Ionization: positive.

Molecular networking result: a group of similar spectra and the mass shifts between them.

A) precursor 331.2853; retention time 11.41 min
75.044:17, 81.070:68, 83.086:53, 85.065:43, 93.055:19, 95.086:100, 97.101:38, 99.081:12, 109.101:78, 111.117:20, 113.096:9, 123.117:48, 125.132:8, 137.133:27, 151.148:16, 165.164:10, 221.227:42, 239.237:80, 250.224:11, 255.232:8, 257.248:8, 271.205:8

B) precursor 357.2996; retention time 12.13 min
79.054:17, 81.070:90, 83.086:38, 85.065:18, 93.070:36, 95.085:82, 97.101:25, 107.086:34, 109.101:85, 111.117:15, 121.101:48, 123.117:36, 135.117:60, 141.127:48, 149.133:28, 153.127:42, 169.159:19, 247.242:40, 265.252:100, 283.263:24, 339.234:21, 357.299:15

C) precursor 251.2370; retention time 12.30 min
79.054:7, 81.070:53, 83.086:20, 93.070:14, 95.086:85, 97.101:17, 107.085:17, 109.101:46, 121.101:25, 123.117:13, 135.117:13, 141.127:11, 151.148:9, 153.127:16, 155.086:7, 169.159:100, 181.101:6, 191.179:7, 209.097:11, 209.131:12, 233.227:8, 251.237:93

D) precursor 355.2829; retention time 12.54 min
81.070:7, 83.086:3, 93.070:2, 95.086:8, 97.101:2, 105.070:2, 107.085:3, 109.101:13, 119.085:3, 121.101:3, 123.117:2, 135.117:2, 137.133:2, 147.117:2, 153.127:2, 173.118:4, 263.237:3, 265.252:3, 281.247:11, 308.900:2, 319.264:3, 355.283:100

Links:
B vs A: delta m/z 26.014, +C2H2
B vs D: delta m/z 2.017, +H2
B vs C: delta m/z 106.063, +C4H10O3

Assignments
B: Peaks explained: 265.252 C18H33O+, 135.117 C10H15+, 121.101 C9H13+, 109.101 C8H13+, 95.085 C7H11+, 81.070 C6H9+. Tentative: MG 18:1 (C21H40O4, [M+H]+). Belongs to monoacylglycerol.
A: Likely formula C19H38O4 ([M+H]+, ion C19H39O4+).
D: Peaks explained: 281.247 C18H33O2+, 265.252 C18H33O+, 121.101 C9H13+, 109.101 C8H13+, 95.086 C7H11+, 81.070 C6H9+. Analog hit: MG 18:1 | [M+H-H2O]+ | delta +15.9949 | +O. (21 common, 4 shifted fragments) Ion formula C21H39O4+. The link is tentative.
C: The ion is C17H31O+. Class: Organooxygen compounds.
